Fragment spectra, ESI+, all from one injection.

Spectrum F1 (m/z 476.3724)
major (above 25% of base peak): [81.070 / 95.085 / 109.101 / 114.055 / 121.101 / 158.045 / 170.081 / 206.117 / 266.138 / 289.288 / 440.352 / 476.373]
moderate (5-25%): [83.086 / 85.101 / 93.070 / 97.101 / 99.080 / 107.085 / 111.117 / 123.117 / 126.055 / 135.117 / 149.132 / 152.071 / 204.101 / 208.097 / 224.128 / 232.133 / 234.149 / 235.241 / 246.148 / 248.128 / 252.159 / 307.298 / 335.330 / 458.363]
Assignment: Composition C29H50NO4+; not identified further. Confidence 0.99. RT = 448 s.
Peak formulas, by exact mass: 81.070 C6H9+ | 83.086 C6H11+ | 85.101 C6H13+ | 93.070 C7H9+ | 95.085 C7H11+ | 97.101 C7H13+ | 99.080 C6H11O+ | 107.085 C8H11+ | 109.101 C8H13+ | 111.117 C8H15+ | 114.055 C5H8NO2+ | 121.101 C9H13+ | 123.117 C9H15+ | 126.055 C6H8NO2+ | 135.117 C10H15+ | 149.132 C11H17+ | 152.071 C8H10NO2+ | 158.045 C6H8NO4+ | 170.081 C8H12NO3+ | 204.101 C12H14NO2+ | 206.117 C12H16NO2+ | 208.097 C11H14NO3+ | 224.128 C12H18NO3+ | 232.133 C14H18NO2+ | 234.149 C14H20NO2+ | 235.241 C17H31+ | 246.148 C15H20NO2+ | 248.128 C14H18NO3+ | 252.159 C14H22NO3+ | 266.138 C14H20NO4+ | 289.288 C21H37+ (loss of C8H13NO4) | 335.330 C23H43O+ (loss of C6H7NO3) | 440.352 C29H46NO2+ (loss of 2 H2O) | 458.363 C29H48NO3+ (loss of H2O) | 476.373 precursor

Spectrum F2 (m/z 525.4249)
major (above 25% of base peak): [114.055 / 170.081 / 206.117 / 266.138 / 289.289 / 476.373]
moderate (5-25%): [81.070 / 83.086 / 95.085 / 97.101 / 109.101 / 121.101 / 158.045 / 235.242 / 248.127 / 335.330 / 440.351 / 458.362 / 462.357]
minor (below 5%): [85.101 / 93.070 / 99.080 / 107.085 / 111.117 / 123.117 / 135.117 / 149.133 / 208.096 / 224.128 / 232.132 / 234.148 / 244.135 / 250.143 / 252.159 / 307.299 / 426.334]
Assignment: Likely formula C30H53NO5 ([M+NH4]+, ion C30H57N2O5+). Confidence 0.99. RT = 448 s.
Peak formulas, by exact mass: 81.070 C6H9+ | 83.086 C6H11+ | 95.085 C7H11+ | 97.101 C7H13+ | 109.101 C8H13+ | 114.055 C5H8NO2+ | 121.101 C9H13+ | 158.045 C6H8NO4+ | 170.081 C8H12NO3+ | 206.117 C12H16NO2+ | 235.242 C17H31+ | 248.127 C14H18NO3+ | 266.138 C14H20NO4+ | 289.289 C21H37+ | 335.330 C23H43O+ (loss of C7H14N2O4) | 440.351 C29H46NO2+ (loss of CH11NO3) | 458.362 C29H48NO3+ (loss of CH9NO2) | 462.357 C28H48NO4+ (loss of C2H9NO) | 476.373 C29H50NO4+ (loss of CH7NO)

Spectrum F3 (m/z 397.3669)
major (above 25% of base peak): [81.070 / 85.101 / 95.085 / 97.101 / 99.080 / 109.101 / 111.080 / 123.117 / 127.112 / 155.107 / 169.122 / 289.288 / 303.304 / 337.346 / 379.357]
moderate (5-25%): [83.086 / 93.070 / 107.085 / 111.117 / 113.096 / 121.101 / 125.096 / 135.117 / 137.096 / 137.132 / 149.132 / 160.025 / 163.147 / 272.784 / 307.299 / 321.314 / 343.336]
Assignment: Level 3: related to FA 22:1, with +C3H6O (+58.0419 Da). So [M+H]+ of C25H48O3. The scaffold is a hypothesis. RT = 450 s.
Peak formulas, by exact mass: 81.070 C6H9+ | 83.086 C6H11+ | 85.101 C6H13+ | 93.070 C7H9+ | 95.085 C7H11+ | 97.101 C7H13+ | 99.080 C6H11O+ | 107.085 C8H11+ | 109.101 C8H13+ | 111.080 C7H11O+ | 111.117 C8H15+ | 113.096 C7H13O+ | 121.101 C9H13+ | 123.117 C9H15+ | 125.096 C8H13O+ | 127.112 C8H15O+ | 135.117 C10H15+ | 137.096 C9H13O+ | 137.132 C10H17+ | 149.132 C11H17+ | 155.107 C9H15O2+ | 163.147 C12H19+ | 169.122 C10H17O2+ | 303.304 C22H39+ (loss of C3H10O3) | 321.314 C22H41O+ (loss of C3H8O2) | 379.357 C25H47O2+ (loss of H2O)

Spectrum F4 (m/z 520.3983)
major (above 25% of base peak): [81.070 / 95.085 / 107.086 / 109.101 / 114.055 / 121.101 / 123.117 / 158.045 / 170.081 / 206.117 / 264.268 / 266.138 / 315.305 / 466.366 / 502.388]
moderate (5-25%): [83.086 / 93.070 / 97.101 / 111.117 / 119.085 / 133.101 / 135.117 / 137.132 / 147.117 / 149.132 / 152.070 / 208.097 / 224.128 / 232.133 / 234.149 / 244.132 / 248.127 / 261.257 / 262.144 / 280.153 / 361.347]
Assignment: Composition C31H54NO5+; not identified further. Confidence 0.99. RT = 453 s.
Peak formulas, by exact mass: 81.070 C6H9+ | 83.086 C6H11+ | 93.070 C7H9+ | 95.085 C7H11+ | 97.101 C7H13+ | 107.086 C8H11+ | 109.101 C8H13+ | 111.117 C8H15+ | 114.055 C5H8NO2+ | 119.085 C9H11+ | 121.101 C9H13+ | 123.117 C9H15+ | 133.101 C10H13+ | 135.117 C10H15+ | 137.132 C10H17+ | 147.117 C11H15+ | 149.132 C11H17+ | 152.070 C8H10NO2+ | 158.045 C6H8NO4+ | 170.081 C8H12NO3+ | 206.117 C12H16NO2+ | 208.097 C11H14NO3+ | 224.128 C12H18NO3+ | 232.133 C14H18NO2+ | 234.149 C14H20NO2+ | 248.127 C14H18NO3+ | 261.257 C19H33+ | 262.144 C15H20NO3+ | 264.268 C18H34N+ | 266.138 C14H20NO4+ | 280.153 C15H22NO4+ | 315.305 C23H39+ | 361.347 C25H45O+ (loss of C6H9NO4) | 466.366 C31H48NO2+ (loss of 3 H2O) | 502.388 C31H52NO4+ (loss of H2O)

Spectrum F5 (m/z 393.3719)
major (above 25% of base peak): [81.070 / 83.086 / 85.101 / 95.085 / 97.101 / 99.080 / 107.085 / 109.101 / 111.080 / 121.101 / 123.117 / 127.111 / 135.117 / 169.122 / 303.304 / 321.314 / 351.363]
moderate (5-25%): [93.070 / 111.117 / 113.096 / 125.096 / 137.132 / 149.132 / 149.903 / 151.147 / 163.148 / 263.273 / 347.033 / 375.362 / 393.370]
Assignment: Composition C26H49O2+; not identified further. Confidence 0.99. RT = 456 s.
Peak formulas, by exact mass: 81.070 C6H9+ | 83.086 C6H11+ | 85.101 C6H13+ | 93.070 C7H9+ | 95.085 C7H11+ | 97.101 C7H13+ | 99.080 C6H11O+ | 107.085 C8H11+ | 109.101 C8H13+ | 111.080 C7H11O+ | 111.117 C8H15+ | 113.096 C7H13O+ | 121.101 C9H13+ | 123.117 C9H15+ | 125.096 C8H13O+ | 127.111 C8H15O+ | 135.117 C10H15+ | 137.132 C10H17+ | 149.132 C11H17+ | 151.147 C11H19+ | 163.148 C12H19+ | 169.122 C10H17O2+ | 263.273 C19H35+ (loss of C7H14O2) | 303.304 C22H39+ (loss of C4H10O2) | 321.314 C22H41O+ (loss of C4H8O) | 351.363 C24H47O+ (loss of C2H2O) | 375.362 C26H47O+ (loss of H2O) | 393.370 precursor

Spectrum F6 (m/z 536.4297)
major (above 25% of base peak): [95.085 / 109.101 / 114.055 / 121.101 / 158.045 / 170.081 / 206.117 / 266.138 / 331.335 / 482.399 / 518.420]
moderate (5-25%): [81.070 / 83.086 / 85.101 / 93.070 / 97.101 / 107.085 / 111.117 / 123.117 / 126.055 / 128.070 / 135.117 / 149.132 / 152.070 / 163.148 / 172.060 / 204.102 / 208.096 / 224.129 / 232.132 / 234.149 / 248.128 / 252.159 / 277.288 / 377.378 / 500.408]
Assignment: Likely formula C32H57NO5 ([M+H]+, ion C32H58NO5+). Confidence 0.75. RT = 475 s.
Peak formulas, by exact mass: 81.070 C6H9+ | 83.086 C6H11+ | 85.101 C6H13+ | 93.070 C7H9+ | 95.085 C7H11+ | 97.101 C7H13+ | 107.085 C8H11+ | 109.101 C8H13+ | 111.117 C8H15+ | 114.055 C5H8NO2+ | 121.101 C9H13+ | 123.117 C9H15+ | 126.055 C6H8NO2+ | 128.070 C6H10NO2+ | 135.117 C10H15+ | 149.132 C11H17+ | 152.070 C8H10NO2+ | 158.045 C6H8NO4+ | 163.148 C12H19+ | 170.081 C8H12NO3+ | 172.060 C7H10NO4+ | 204.102 C12H14NO2+ | 206.117 C12H16NO2+ | 208.096 C11H14NO3+ | 224.129 C12H18NO3+ | 232.132 C14H18NO2+ | 234.149 C14H20NO2+ | 248.128 C14H18NO3+ | 252.159 C14H22NO3+ | 266.138 C14H20NO4+ | 277.288 C20H37+ | 331.335 C24H43+ | 377.378 C26H49O+ (loss of C6H9NO4) | 482.399 C32H52NO2+ (loss of 3 H2O) | 500.408 C32H54NO3+ (loss of 2 H2O) | 518.420 C32H56NO4+ (loss of H2O)

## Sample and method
Organism or sample type: Homo sapiens
Mass spectrometer: Q Exactive
Study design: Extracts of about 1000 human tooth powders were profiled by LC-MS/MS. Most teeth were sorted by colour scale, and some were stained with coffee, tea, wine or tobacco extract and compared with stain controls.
Material: tooth powder
Method: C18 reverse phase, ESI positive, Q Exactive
Extract: methanol-water (1:1)
Clinical group: no disease reported
Study: phase2 1000 teeth
